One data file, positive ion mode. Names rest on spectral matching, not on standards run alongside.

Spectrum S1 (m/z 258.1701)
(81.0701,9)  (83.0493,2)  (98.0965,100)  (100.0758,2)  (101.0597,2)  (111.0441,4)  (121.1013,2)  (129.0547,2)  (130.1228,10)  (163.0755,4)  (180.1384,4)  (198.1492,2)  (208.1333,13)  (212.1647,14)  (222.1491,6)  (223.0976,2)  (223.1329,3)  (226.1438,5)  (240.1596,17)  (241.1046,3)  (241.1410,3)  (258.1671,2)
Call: Likely formula C13H23NO4 ([M+H]+, ion C13H24NO4+). Retention 5.1 min.
Structure candidates for C13H23NO4 [M+H]+, most likely first: 6-[[(1S,2S)-2-methoxycyclohexyl]amino]-6-oxohexanoic acid, COC1CCCCC1NC(=O)CCCCC(=O)O: 39%; COC1CC(NC(=O)CCCCC(=O)O)C1(C)C: 7%; none of these: 54%
Fragment ions: 258.1671 precursor; 240.1596 C13H22NO3+ (loss of H2O); 226.1438 C12H20NO3+ (loss of CH4O); 222.1491 C13H20NO2+ (loss of 2 H2O); 212.1647 C12H22NO2+ (loss of CH2O2); 208.1333 C12H18NO2+ (loss of CH6O2); 180.1384 C11H18NO+ (loss of C2H6O3); 163.0755 C10H11O2+ (loss of C3H13NO2); 130.1228 C7H16NO+; 98.0965 C6H12N+; 81.0701 C6H9+

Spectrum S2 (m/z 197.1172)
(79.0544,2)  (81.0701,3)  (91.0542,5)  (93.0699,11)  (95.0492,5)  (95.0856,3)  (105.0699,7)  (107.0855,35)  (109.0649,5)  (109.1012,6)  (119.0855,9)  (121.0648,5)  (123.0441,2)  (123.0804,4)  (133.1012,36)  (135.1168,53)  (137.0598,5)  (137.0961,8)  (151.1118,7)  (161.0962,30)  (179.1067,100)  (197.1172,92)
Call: Neutral formula C11H16O3 ([M+H]+); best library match Loliolide, SMILES CC1(C)CC(O)CC2(C)OC(=O)C=C12. Compound class: Organoheterocyclic compounds / Benzofurans. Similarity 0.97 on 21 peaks. Retention 5.0 min.
Fragment ions: 197.1172 precursor; 179.1067 C11H15O2+ (loss of H2O); 161.0962 C11H13O+ (loss of 2 H2O); 151.1118 C10H15O+ (loss of CH2O2); 137.0961 C9H13O+ (loss of C2H4O2); 137.0598 C8H9O2+ (loss of C3H8O); 135.1168 C10H15+ (loss of CH2O3); 133.1012 C10H13+ (loss of CH2O2 + H2O); 123.0804 C8H11O+ (loss of C3H6O2); 123.0441 C7H7O2+ (loss of C4H10O); 121.0648 C8H9O+ (loss of C3H8O2); 119.0855 C9H11+ (loss of C2H6O3); 109.1012 C8H13+ (loss of C3H4O3); 109.0649 C7H9O+ (loss of C4H8O2); 107.0855 C8H11+ (loss of C3H6O3); 105.0699 C8H9+ (loss of C3H8O3); 95.0856 C7H11+; 95.0492 C6H7O+; 93.0699 C7H9+; 91.0542 C7H7+; 81.0701 C6H9+; 79.0544 C6H7+

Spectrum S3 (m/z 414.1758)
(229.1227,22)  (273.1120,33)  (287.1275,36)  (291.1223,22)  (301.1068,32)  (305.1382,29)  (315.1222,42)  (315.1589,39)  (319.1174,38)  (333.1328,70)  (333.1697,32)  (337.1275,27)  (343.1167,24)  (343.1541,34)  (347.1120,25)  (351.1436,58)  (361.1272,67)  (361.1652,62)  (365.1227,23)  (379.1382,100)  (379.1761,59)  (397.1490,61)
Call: Likely formula C19H24O9 ([M+NH4]+, ion C19H28NO9+). Retention 5.1 min.
Fragment ions: 397.1490 C19H25O9+ (loss of NH3); 379.1382 C19H23O8+ (loss of H2O + NH3); 365.1227 C18H21O8+ (loss of CH7NO); 351.1436 C18H23O7+ (loss of CH5NO2); 347.1120 C18H19O7+ (loss of CH9NO2); 337.1275 C17H21O7+ (loss of C2H7NO2); 333.1328 C18H21O6+ (loss of CH7NO3); 319.1174 C17H19O6+ (loss of C2H9NO3); 315.1222 C18H19O5+ (loss of CH9NO4); 305.1382 C17H21O5+; 301.1068 C17H17O5+; 291.1223 C16H19O5+; 287.1275 C17H19O4+; 273.1120 C16H17O4+; 229.1227 C15H17O2+

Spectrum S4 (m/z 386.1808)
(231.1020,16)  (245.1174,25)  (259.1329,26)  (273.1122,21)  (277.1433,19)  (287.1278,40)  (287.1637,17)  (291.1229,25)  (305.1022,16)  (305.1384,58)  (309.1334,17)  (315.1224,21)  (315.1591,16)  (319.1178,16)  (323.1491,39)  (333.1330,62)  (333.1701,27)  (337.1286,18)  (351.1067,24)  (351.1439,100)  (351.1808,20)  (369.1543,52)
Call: Likely formula C18H24O8 ([M+NH4]+, ion C18H28NO8+). Retention 5.0 min.
Fragment ions: 369.1543 C18H25O8+ (loss of NH3); 351.1439 C18H23O7+ (loss of H2O + NH3); 337.1286 C17H21O7+ (loss of CH7NO); 333.1330 C18H21O6+ (loss of 2 H2O + NH3); 323.1491 C17H23O6+ (loss of CH5NO2); 319.1178 C17H19O6+ (loss of CH9NO2); 315.1224 C18H19O5+ (loss of H9NO3); 309.1334 C16H21O6+ (loss of C2H7NO2); 305.1384 C17H21O5+ (loss of CH7NO3); 305.1022 C16H17O6+ (loss of C2H11NO2); 291.1229 C16H19O5+ (loss of C2H9NO3); 287.1278 C17H19O4+ (loss of CH9NO4); 277.1433 C16H21O4+; 273.1122 C16H17O4+; 259.1329 C16H19O3+; 245.1174 C15H17O3+

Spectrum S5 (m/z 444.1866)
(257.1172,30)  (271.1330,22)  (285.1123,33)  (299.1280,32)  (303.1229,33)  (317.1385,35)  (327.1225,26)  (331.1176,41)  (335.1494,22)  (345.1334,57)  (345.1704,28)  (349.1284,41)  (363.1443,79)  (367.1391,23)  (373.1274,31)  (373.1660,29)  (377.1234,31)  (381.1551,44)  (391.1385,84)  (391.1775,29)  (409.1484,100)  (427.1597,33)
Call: Likely formula C20H26O10 ([M+NH4]+, ion C20H30NO10+). Retention 5.0 min.
Fragment ions: 427.1597 C20H27O10+ (loss of NH3); 409.1484 C20H25O9+ (loss of H2O + NH3); 391.1385 C20H23O8+ (loss of 2 H2O + NH3); 381.1551 C19H25O8+ (loss of CH5NO2); 377.1234 C19H21O8+ (loss of CH9NO2); 373.1274 C20H21O7+ (loss of H9NO3); 367.1391 C18H23O8+ (loss of C2H7NO2); 363.1443 C19H23O7+ (loss of CH7NO3); 349.1284 C18H21O7+ (loss of C2H9NO3); 345.1334 C19H21O6+ (loss of CH9NO4); 335.1494 C18H23O6+; 331.1176 C18H19O6+; 327.1225 C19H19O5+; 317.1385 C18H21O5+; 303.1229 C17H19O5+; 299.1280 C18H19O4+; 285.1123 C17H17O4+; 271.1330 C17H19O3+

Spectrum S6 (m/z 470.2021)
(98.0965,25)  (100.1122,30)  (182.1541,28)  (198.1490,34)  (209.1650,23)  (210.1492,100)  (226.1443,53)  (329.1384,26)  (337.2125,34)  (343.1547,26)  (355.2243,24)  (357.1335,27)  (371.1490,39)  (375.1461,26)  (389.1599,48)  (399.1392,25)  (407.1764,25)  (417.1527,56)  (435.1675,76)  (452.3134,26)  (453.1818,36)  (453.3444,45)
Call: The ion is C22H32NO10+. Retention 5.1 min.
Fragment ions: 389.1599 C21H25O7+ (loss of CH7NO3); 371.1490 C21H23O6+ (loss of CH9NO4); 357.1335 C20H21O6+; 343.1547 C20H23O5+; 329.1384 C19H21O5+; 226.1443 C12H20NO3+; 210.1492 C12H20NO2+; 198.1490 C11H20NO2+; 182.1541 C11H20NO+

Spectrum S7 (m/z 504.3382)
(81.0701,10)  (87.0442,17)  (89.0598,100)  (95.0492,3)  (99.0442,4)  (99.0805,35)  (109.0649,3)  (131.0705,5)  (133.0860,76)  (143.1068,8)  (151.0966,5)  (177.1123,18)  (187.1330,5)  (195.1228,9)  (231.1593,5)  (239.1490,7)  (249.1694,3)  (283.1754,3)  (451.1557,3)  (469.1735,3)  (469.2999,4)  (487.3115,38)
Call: Likely formula C22H46O11 ([M+NH4]+, ion C22H50NO11+). Likely class: Organooxygen compounds. Retention 5.1 min.
Fragment ions: 487.3115 C22H47O11+ (loss of NH3); 239.1490 C10H23O6+; 231.1593 C12H23O4+; 195.1228 C8H19O5+; 187.1330 C10H19O3+; 177.1123 C8H17O4+; 151.0966 C6H15O4+; 143.1068 C8H15O2+; 133.0860 C6H13O3+; 131.0705 C6H11O3+; 99.0805 C6H11O+; 99.0442 C5H7O2+; 89.0598 C4H9O2+; 87.0442 C4H7O2+; 81.0701 C6H9+

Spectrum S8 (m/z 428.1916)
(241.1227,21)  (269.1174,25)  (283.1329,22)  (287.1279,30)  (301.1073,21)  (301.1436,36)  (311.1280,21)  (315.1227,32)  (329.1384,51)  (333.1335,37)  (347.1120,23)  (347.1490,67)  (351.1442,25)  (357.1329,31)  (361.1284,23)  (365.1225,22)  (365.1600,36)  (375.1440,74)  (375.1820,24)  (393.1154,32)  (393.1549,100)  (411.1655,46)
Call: Likely formula C20H26O9 ([M+NH4]+, ion C20H30NO9+). Retention 5.1 min.
Fragment ions: 411.1655 C20H27O9+ (loss of NH3); 393.1549 C20H25O8+ (loss of H2O + NH3); 375.1440 C20H23O7+ (loss of 2 H2O + NH3); 365.1600 C19H25O7+ (loss of CH5NO2); 365.1225 C18H21O8+ (loss of C2H9NO); 361.1284 C19H21O7+ (loss of CH9NO2); 357.1329 C20H21O6+ (loss of H9NO3); 351.1442 C18H23O7+ (loss of C2H7NO2); 347.1490 C19H23O6+ (loss of CH7NO3); 347.1120 C18H19O7+ (loss of C2H11NO2); 333.1335 C18H21O6+ (loss of C2H9NO3); 329.1384 C19H21O5+ (loss of CH9NO4); 315.1227 C18H19O5+; 311.1280 C19H19O4+; 301.1436 C18H21O4+; 301.1073 C17H17O5+; 287.1279 C17H19O4+; 283.1329 C18H19O3+; 269.1174 C17H17O3+

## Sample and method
Source given for the study: environmental samples
Instrument: Q Exactive
Study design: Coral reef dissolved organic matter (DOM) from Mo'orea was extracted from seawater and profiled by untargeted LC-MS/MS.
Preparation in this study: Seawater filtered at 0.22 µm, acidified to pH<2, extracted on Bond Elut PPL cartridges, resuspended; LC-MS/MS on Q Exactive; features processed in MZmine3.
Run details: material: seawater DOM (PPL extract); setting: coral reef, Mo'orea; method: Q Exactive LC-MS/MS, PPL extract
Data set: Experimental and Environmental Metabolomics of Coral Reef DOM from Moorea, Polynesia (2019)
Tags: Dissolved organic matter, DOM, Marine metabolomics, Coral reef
